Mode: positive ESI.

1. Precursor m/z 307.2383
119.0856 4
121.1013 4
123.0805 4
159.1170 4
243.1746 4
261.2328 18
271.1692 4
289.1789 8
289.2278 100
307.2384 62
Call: C18H31N2O2+; most likely C18H30N2O2 as [M+H]+. No structure assigned. (p = 0.72). Observed at 8.8 min.
Peaks:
  307.2384: precursor
  289.2278: C18H29N2O+ (H2O lost)
  261.2328: C17H29N2+ (CH2O2 lost)
  159.1170: C12H15+

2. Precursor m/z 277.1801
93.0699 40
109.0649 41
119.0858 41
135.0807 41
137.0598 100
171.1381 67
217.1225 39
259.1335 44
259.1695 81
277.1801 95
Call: Composition C17H25O3+; not identified further. (p = 0.99). Observed at 9.0 min.
Peaks:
  277.1801: precursor
  259.1695: C17H23O2+ (H2O lost)
  217.1225: C14H17O2+ (C3H8O lost)
  171.1381: C10H19O2+
  137.0598: C8H9O2+
  135.0807: C9H11O+
  119.0858: C9H11+
  109.0649: C7H9O+
  93.0699: C7H9+

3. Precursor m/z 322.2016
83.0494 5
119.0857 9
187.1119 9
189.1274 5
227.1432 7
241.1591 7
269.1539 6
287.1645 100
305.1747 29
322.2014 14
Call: C18H28NO4+; most likely C18H24O4 as [M+NH4]+. No structure assigned. (p = 0.99). Observed at 8.6 min.
Peaks:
  322.2014: precursor
  305.1747: C18H25O4+ (NH3 lost)
  287.1645: C18H23O3+ (H2O + NH3 lost)
  269.1539: C18H21O2+ (2 H2O + NH3 lost)
  241.1591: C17H21O+ (CH7NO3 lost)
  227.1432: C16H19O+ (C2H9NO3 lost)
  189.1274: C13H17O+
  187.1119: C13H15O+
  119.0857: C9H11+
  83.0494: C5H7O+
Candidates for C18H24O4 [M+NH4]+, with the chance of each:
  CC1=CC(=O)C(C)(CCC(=O)O)C2C3CC4CC12CC4(C)O3: 0.14
  CC(C=CC1(O)C(C)=C(C2CC2)C(=O)CC1(C)C)=CC(=O)O: 0.13
  C=CCC1=C(C)C(O)(C=CC(C)=CC(=O)O)C(C)(C)CC1=O: 0.06
  CC12CCC34CC3(CC(=O)O)C(=O)CCC4C1(C)CCC2=O: 0.06
  something else: 0.61

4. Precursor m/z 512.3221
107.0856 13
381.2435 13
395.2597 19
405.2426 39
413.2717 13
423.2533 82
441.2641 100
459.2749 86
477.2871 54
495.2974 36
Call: Composition C27H46NO8+; not identified further. (p = 1.00). Observed at 9.0 min.
Peaks:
  495.2974: C27H43O8+ (NH3 lost)
  477.2871: C27H41O7+ (H2O + NH3 lost)
  459.2749: C27H39O6+ (2 H2O + NH3 lost)
  441.2641: C27H37O5+ (H9NO3 lost)
  423.2533: C27H35O4+ (H11NO4 lost)
  395.2597: C26H35O3+
  381.2435: C25H33O3+
  107.0856: C8H11+

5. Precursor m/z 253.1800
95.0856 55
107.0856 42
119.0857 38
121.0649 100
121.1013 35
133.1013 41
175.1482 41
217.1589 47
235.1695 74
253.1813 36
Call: C15H25O3+; most likely C15H24O3 as [M+H]+. No structure assigned. (p = 0.99). Observed at 8.8 min.
Peaks:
  253.1813: precursor
  235.1695: C15H23O2+ (H2O lost)
  217.1589: C15H21O+ (2 H2O lost)
  175.1482: C13H19+ (C2H6O3 lost)
  133.1013: C10H13+
  121.1013: C9H13+
  121.0649: C8H9O+
  119.0857: C9H11+
  107.0856: C8H11+
  95.0856: C7H11+

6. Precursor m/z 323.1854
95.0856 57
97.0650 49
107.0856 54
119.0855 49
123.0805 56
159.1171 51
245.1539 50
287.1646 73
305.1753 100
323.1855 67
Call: Composition C18H27O5+; not identified further. (p = 0.99). Observed at 8.9 min.
Peaks:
  323.1855: precursor
  305.1753: C18H25O4+ (H2O lost)
  287.1646: C18H23O3+ (2 H2O lost)
  245.1539: C16H21O2+ (C2H6O3 lost)
  159.1171: C12H15+
  123.0805: C8H11O+
  119.0855: C9H11+
  107.0856: C8H11+
  97.0650: C6H9O+
  95.0856: C7H11+

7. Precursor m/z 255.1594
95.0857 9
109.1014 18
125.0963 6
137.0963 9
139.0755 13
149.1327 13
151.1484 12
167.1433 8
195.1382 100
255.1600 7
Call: Composition C14H23O4+; not identified further. (p = 0.99). Observed at 8.6 min.
Peaks:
  255.1600: precursor
  195.1382: C12H19O2+ (C2H4O2 lost)
  167.1433: C11H19O+ (C3H4O3 lost)
  151.1484: C11H19+
  149.1327: C11H17+
  139.0755: C8H11O2+
  137.0963: C9H13O+
  125.0963: C8H13O+
  109.1014: C8H13+
  95.0857: C7H11+

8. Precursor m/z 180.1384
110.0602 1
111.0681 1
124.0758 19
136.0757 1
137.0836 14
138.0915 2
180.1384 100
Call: Composition C11H18NO+; not identified further. (p = 1.00). Observed at 8.8 min.
Peaks:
  180.1384: precursor
  138.0915: C8H12NO+ (C3H6 lost)
  137.0836: C8H11NO+•
  124.0758: C7H10NO+ (C4H8 lost)
  110.0602: C6H8NO+ (C5H10 lost)

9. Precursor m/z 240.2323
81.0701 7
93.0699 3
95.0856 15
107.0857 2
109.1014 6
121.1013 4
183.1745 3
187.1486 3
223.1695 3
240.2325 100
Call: Composition C15H30NO+; not identified further. (p = 0.99). Observed at 8.6 min.
Peaks:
  240.2325: precursor
  183.1745: C12H23O+ (C3H7N lost)
  121.1013: C9H13+
  109.1014: C8H13+
  107.0857: C8H11+
  95.0856: C7H11+
  93.0699: C7H9+
  81.0701: C6H9+

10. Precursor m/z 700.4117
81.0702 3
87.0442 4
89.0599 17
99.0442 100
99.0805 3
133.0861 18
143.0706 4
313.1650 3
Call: C32H62NO15+; most likely C32H58O15 as [M+NH4]+. No structure assigned. Class: Carboxylic acids and derivatives. (p = 0.99). Observed at 8.6 min.
Peaks:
  133.0861: C6H13O3+
  99.0442: C5H7O2+
  89.0599: C4H9O2+

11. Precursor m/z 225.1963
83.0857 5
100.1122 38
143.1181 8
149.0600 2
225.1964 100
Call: C13H24N2O, seen as [M+H]+; assigned to Dicyclohexylurea, O=C(NC1CCCCC1)NC1CCCCC1. Class: Organic carbonic acids and derivatives. (p = 0.97). Observed at 8.6 min.
Peaks:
  225.1964: precursor
  143.1181: C7H15N2O+ from *NC(=O)NC1CCCCC1
  100.1122: C6H14N+ from *NC1CCCCC1
  83.0857: C6H11+ from *C1CCCCC1
Candidates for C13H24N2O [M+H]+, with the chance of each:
  Dicyclohexylurea, O=C(NC1CCCCC1)NC1CCCCC1: 0.97
  something else: 0.03

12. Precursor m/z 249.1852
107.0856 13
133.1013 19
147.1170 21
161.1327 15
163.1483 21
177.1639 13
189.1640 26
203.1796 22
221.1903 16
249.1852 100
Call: Composition C16H25O2+; not identified further. (p = 1.00). Observed at 9.1 min.
Peaks:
  249.1852: precursor
  221.1903: C15H25O+ (CO lost)
  203.1796: C15H23+ (CH2O2 lost)
  189.1640: C14H21+ (C2H4O2 lost)
  177.1639: C13H21+ (C3H4O2 lost)
  163.1483: C12H19+ (C4H6O2 lost)
  161.1327: C12H17+ (C4H8O2 lost)
  147.1170: C11H15+
  133.1013: C10H13+
  107.0856: C8H11+

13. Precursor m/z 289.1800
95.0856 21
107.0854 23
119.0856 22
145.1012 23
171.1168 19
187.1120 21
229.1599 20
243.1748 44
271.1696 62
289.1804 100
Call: Composition C18H25O3+; not identified further. (p = 0.99). Observed at 9.0 min.
Peaks:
  289.1804: precursor
  271.1696: C18H23O2+ (H2O lost)
  243.1748: C17H23O+ (CH2O2 lost)
  229.1599: C16H21O+ (C2H4O2 lost)
  187.1120: C13H15O+
  171.1168: C13H15+
  145.1012: C11H13+
  119.0856: C9H11+
  107.0854: C8H11+
  95.0856: C7H11+

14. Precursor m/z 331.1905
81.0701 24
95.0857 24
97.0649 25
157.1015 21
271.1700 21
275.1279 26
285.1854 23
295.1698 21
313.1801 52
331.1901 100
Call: Composition C20H27O4+; not identified further. (p = 0.99). Observed at 8.8 min.
Peaks:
  331.1901: precursor
  313.1801: C20H25O3+ (H2O lost)
  295.1698: C20H23O2+ (2 H2O lost)
  285.1854: C19H25O2+ (CH2O2 lost)
  275.1279: C16H19O4+ (C4H8 lost)
  271.1700: C18H23O2+ (C2H4O2 lost)
  157.1015: C12H13+
  97.0649: C6H9O+
  95.0857: C7H11+
  81.0701: C6H9+

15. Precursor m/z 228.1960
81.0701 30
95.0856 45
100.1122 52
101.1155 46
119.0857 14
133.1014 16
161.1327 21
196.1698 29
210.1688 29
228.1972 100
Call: C13H26NO2+; most likely C13H25NO2 as [M+H]+. No structure assigned. (p = 0.90). Observed at 8.6 min.
Peaks:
  228.1972: precursor
  196.1698: C12H22NO+ (CH4O lost)
  161.1327: C12H17+ (CH9NO2 lost)
  133.1014: C10H13+ (C3H13NO2 lost)
  119.0857: C9H11+
  100.1122: C6H14N+
  95.0856: C7H11+
  81.0701: C6H9+

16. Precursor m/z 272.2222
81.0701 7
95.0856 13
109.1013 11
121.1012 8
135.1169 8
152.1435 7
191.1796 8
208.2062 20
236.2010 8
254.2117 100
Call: C15H30NO3+; most likely C15H29NO3 as [M+H]+. No structure assigned. (p = 0.98). Observed at 8.9 min.
Peaks:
  254.2117: C15H28NO2+ (H2O lost)
  236.2010: C15H26NO+ (2 H2O lost)
  208.2062: C14H26N+ (CH2O2 + H2O lost)
  191.1796: C14H23+ (CH7NO3 lost)
  152.1435: C10H18N+
  135.1169: C10H15+
  121.1012: C9H13+
  109.1013: C8H13+
  95.0856: C7H11+
  81.0701: C6H9+
Candidates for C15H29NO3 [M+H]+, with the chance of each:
  15-amino-15-oxopentadecanoic acid, NC(=O)CCCCCCCCCCCCCC(=O)O (in silico): 0.16
  something else: 0.84

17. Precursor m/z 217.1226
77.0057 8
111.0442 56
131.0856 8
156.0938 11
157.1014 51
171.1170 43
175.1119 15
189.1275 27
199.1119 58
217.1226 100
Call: Composition C14H17O2+; not identified further. (p = 0.99). Observed at 9.1 min.
Peaks:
  217.1226: precursor
  199.1119: C14H15O+ (H2O lost)
  189.1275: C13H17O+ (CO lost)
  175.1119: C12H15O+ (C2H2O lost)
  171.1170: C13H15+ (CH2O2 lost)
  157.1014: C12H13+ (C2H4O2 lost)
  156.0938: C12H12+•
  131.0856: C10H11+ (C4H6O2 lost)
  111.0442: C6H7O2+

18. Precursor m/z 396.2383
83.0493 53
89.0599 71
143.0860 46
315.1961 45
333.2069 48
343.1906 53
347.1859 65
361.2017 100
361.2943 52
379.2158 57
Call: C21H34NO6+; most likely C21H30O6 as [M+NH4]+. No structure assigned. (p = 0.96). Observed at 8.9 min.
Peaks:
  361.2017: C21H29O5+ (H2O + NH3 lost)
  347.1859: C20H27O5+ (CH7NO lost)
  343.1906: C21H27O4+ (2 H2O + NH3 lost)
  333.2069: C20H29O4+ (CH5NO2 lost)
  315.1961: C20H27O3+ (CH7NO3 lost)
  143.0860: C11H11+
  83.0493: C5H7O+

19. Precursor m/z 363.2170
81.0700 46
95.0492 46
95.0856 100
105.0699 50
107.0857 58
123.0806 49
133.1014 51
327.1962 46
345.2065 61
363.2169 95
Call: C21H31O5+; most likely C21H30O5 as [M+H]+. No structure assigned. (p = 0.86). Observed at 9.0 min.
Peaks:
  363.2169: precursor
  345.2065: C21H29O4+ (H2O lost)
  327.1962: C21H27O3+ (2 H2O lost)
  133.1014: C10H13+
  123.0806: C8H11O+
  107.0857: C8H11+
  105.0699: C8H9+
  95.0856: C7H11+
  95.0492: C6H7O+
  81.0700: C6H9+

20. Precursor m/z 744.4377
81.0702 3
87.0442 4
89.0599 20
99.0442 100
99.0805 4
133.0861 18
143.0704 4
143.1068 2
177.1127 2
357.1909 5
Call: C34H66NO16+; most likely C34H62O16 as [M+NH4]+. No structure assigned. (p = 0.99). Observed at 8.6 min.
Peaks:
  357.1909: C18H29O7+
  133.0861: C6H13O3+
  99.0442: C5H7O2+
  89.0599: C4H9O2+
  87.0442: C4H7O2+

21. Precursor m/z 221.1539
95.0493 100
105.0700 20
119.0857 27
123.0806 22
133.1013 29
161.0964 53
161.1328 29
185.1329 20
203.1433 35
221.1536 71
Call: Composition C14H21O2+; not identified further. (p = 1.00). Observed at 9.0 min.
Peaks:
  221.1536: precursor
  203.1433: C14H19O+ (H2O lost)
  185.1329: C14H17+ (2 H2O lost)
  161.1328: C12H17+ (C2H4O2 lost)
  161.0964: C11H13O+ (C3H8O lost)
  133.1013: C10H13+ (C4H8O2 lost)
  123.0806: C8H11O+ (C6H10O lost)
  119.0857: C9H11+
  105.0700: C8H9+
  95.0493: C6H7O+

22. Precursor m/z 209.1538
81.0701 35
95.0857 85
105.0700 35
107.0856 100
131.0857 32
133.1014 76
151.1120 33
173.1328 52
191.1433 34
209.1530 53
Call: Composition C13H21O2+; not identified further. (p = 1.00). Observed at 9.0 min.
Peaks:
  209.1530: precursor
  191.1433: C13H19O+ (H2O lost)
  173.1328: C13H17+ (2 H2O lost)
  151.1120: C10H15O+ (C3H6O lost)
  133.1014: C10H13+ (C3H8O2 lost)
  131.0857: C10H11+ (C3H10O2 lost)
  107.0856: C8H11+
  105.0700: C8H9+
  95.0857: C7H11+
  81.0701: C6H9+

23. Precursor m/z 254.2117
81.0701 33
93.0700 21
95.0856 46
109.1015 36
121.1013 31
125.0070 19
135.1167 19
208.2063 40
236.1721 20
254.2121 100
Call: Composition C15H28NO2+; not identified further. (p = 1.00). Observed at 8.9 min.
Peaks:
  254.2121: precursor
  208.2063: C14H26N+ (CH2O2 lost)
  135.1167: C10H15+
  121.1013: C9H13+
  109.1015: C8H13+
  95.0856: C7H11+
  93.0700: C7H9+
  81.0701: C6H9+

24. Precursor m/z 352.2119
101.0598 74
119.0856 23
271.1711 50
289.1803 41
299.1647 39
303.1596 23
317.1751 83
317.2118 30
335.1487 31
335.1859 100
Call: C19H30NO5+; most likely C19H26O5 as [M+NH4]+. No structure assigned. (p = 0.97). Observed at 8.6 min.
Peaks:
  335.1859: C19H27O5+ (NH3 lost)
  317.1751: C19H25O4+ (H2O + NH3 lost)
  303.1596: C18H23O4+ (CH7NO lost)
  299.1647: C19H23O3+ (2 H2O + NH3 lost)
  289.1803: C18H25O3+ (CH5NO2 lost)
  119.0856: C9H11+
  101.0598: C5H9O2+

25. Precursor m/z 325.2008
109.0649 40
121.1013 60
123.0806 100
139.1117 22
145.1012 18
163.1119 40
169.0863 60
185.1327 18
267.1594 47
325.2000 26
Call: Composition C18H29O5+; not identified further. (p = 0.99). Observed at 8.9 min.
Peaks:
  325.2000: precursor
  267.1594: C15H23O4+ (C3H6O lost)
  169.0863: C9H13O3+
  163.1119: C11H15O+
  145.1012: C11H13+
  139.1117: C9H15O+
  123.0806: C8H11O+
  121.1013: C9H13+
  109.0649: C7H9O+

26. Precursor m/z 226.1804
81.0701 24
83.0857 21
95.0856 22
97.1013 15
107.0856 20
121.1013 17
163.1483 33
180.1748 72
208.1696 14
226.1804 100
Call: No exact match. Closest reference: Brassylic acid, O=C(O)CCCCCCCCCCCC(=O)O ([M+H-H2O]+ 227.1642), shifted by -0.9840 (+HN -O). Ion formula C13H24NO2+. Most simply O replaced by NH (such as acid to amide), position undetermined. The scaffold is a hypothesis. Observed at 9.2 min.
Peaks:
  226.1804: precursor
  208.1696: C13H22NO+ (H2O lost)
  180.1748: C12H22N+ (CH2O2 lost)
  163.1483: C12H19+ (CH5NO2 lost)
  121.1013: C9H13+
  107.0856: C8H11+
  97.1013: C7H13+
  95.0856: C7H11+
  83.0857: C6H11+
  81.0701: C6H9+

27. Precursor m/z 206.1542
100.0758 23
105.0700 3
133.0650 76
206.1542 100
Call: C13H20NO+; most likely C13H19NO as [M+H]+. No structure assigned. Class: Benzene and substituted derivatives. (p = 0.99). Observed at 8.6 min.
Peaks:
  206.1542: precursor
  133.0650: C9H9O+ (C4H11N lost)
  100.0758: C5H10NO+

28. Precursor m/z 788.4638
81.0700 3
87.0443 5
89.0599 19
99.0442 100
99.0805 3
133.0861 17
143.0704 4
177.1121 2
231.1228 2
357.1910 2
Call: C36H70NO17+; most likely C36H66O17 as [M+NH4]+. No structure assigned. (p = 0.95). Observed at 8.6 min.
Peaks:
  143.0704: C7H11O3+
  133.0861: C6H13O3+
  99.0442: C5H7O2+
  89.0599: C4H9O2+
  87.0443: C4H7O2+

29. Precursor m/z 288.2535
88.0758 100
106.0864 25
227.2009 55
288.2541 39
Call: [M+H]+, C16H33NO3, OCCN(CCO)C(=O)CCCCCCCCCCC, Lauryl diethanolamide [level 2] Chain isomers are possible. Compound class: Lipids and lipid-like molecules > Fatty Acyls. Observed at 8.9 min.
Peaks:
  288.2541: precursor
  227.2009: C14H27O2+ (C2H7NO lost)
  106.0864: C4H12NO2+
  88.0758: C4H10NO+

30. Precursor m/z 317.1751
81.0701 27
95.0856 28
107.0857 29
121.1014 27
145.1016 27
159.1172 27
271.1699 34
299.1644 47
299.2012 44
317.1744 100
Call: Composition C19H25O4+; not identified further. (p = 1.00). Observed at 9.0 min.
Peaks:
  317.1744: precursor
  299.1644: C19H23O3+ (H2O lost)
  271.1699: C18H23O2+ (CH2O2 lost)
  159.1172: C12H15+
  145.1016: C11H13+
  121.1014: C9H13+
  107.0857: C8H11+
  95.0856: C7H11+
  81.0701: C6H9+

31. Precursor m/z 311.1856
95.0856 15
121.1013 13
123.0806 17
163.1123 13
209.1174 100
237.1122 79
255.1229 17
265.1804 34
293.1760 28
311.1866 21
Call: Composition C17H27O5+; not identified further. (p = 0.99). Observed at 8.7 min.
Peaks:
  311.1866: precursor
  293.1760: C17H25O4+ (H2O lost)
  265.1804: C16H25O3+ (CH2O2 lost)
  255.1229: C13H19O5+ (C4H8 lost)
  237.1122: C13H17O4+ (C4H10O lost)
  209.1174: C12H17O3+
  163.1123: C11H15O+
  123.0806: C8H11O+
  121.1013: C9H13+
  95.0856: C7H11+

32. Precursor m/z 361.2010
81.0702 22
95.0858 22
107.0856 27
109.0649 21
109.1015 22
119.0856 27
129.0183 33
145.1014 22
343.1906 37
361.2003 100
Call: Composition C21H29O5+; not identified further. (p = 1.00). Observed at 9.1 min.
Peaks:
  361.2003: precursor
  343.1906: C21H27O4+ (H2O lost)
  145.1014: C11H13+
  129.0183: C5H5O4+
  119.0856: C9H11+
  109.1015: C8H13+
  109.0649: C7H9O+
  107.0856: C8H11+
  95.0858: C7H11+
  81.0702: C6H9+

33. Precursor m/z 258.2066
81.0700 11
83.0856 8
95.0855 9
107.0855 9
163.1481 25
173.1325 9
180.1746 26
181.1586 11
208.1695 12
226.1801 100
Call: Composition C14H28NO3+; not identified further. Class: Fatty Acyls. (p = 1.00). Observed at 9.2 min.
Peaks:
  226.1801: C13H24NO2+ (CH4O lost)
  208.1695: C13H22NO+ (CH6O2 lost)
  181.1586: C12H21O+ (C2H7NO2 lost)
  180.1746: C12H22N+ (C2H6O3 lost)
  173.1325: C13H17+ (CH11NO3 lost)
  163.1481: C12H19+ (C2H9NO3 lost)
  107.0855: C8H11+
  95.0855: C7H11+
  83.0856: C6H11+
  81.0700: C6H9+

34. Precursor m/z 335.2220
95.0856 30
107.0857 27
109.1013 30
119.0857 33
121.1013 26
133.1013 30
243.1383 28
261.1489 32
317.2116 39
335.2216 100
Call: Composition C20H31O4+; not identified further. (p = 1.00). Observed at 9.2 min.
Peaks:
  335.2216: precursor
  317.2116: C20H29O3+ (H2O lost)
  261.1489: C16H21O3+ (C4H10O lost)
  133.1013: C10H13+
  121.1013: C9H13+
  119.0857: C9H11+
  109.1013: C8H13+
  107.0857: C8H11+
  95.0856: C7H11+

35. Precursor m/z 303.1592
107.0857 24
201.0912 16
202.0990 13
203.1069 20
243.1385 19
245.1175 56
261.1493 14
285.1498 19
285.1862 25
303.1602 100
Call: Composition C18H23O4+; not identified further. (p = 1.00). Observed at 8.9 min.
Peaks:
  303.1602: precursor
  285.1498: C18H21O3+ (H2O lost)
  261.1493: C16H21O3+ (C2H2O lost)
  245.1175: C15H17O3+ (C3H6O lost)
  243.1385: C16H19O2+ (C2H4O2 lost)
  203.1069: C13H15O2+
  202.0990: C13H14O2+•
  201.0912: C13H13O2+
  107.0857: C8H11+

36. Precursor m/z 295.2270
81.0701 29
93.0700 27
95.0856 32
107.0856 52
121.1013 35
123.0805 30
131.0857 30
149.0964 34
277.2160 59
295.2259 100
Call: Composition C18H31O3+; not identified further. (p = 1.00). Observed at 9.2 min.
Peaks:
  295.2259: precursor
  277.2160: C18H29O2+ (H2O lost)
  149.0964: C10H13O+
  131.0857: C10H11+
  123.0805: C8H11O+
  121.1013: C9H13+
  107.0856: C8H11+
  95.0856: C7H11+
  93.0700: C7H9+
  81.0701: C6H9+

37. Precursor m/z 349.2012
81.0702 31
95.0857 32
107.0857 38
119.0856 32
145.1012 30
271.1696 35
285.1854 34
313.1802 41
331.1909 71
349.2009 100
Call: C20H29O5+; most likely C20H28O5 as [M+H]+. No structure assigned. (p = 0.88). Observed at 8.6 min.
Peaks:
  349.2009: precursor
  331.1909: C20H27O4+ (H2O lost)
  313.1802: C20H25O3+ (2 H2O lost)
  285.1854: C19H25O2+ (CH2O2 + H2O lost)
  271.1696: C18H23O2+ (C2H6O3 lost)
  145.1012: C11H13+
  119.0856: C9H11+
  107.0857: C8H11+
  95.0857: C7H11+
  81.0702: C6H9+

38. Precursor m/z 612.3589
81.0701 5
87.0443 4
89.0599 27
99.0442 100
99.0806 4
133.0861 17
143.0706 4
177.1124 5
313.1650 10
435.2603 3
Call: C28H54NO13+; most likely C28H50O13 as [M+NH4]+. No structure assigned. Class: Carboxylic acids and derivatives. (p = 0.99). Observed at 8.6 min.
Peaks:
  313.1650: C16H25O6+
  177.1124: C8H17O4+
  133.0861: C6H13O3+
  99.0806: C6H11O+
  99.0442: C5H7O2+
  89.0599: C4H9O2+
  87.0443: C4H7O2+
  81.0701: C6H9+

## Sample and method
Source given for the study: environmental samples
MS platform: Q Exactive
Study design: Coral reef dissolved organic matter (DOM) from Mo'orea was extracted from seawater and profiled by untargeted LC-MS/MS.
Setting: coral reef, Mo'orea
Method: Q Exactive LC-MS/MS, PPL extract
Material: seawater DOM (PPL extract)
Project: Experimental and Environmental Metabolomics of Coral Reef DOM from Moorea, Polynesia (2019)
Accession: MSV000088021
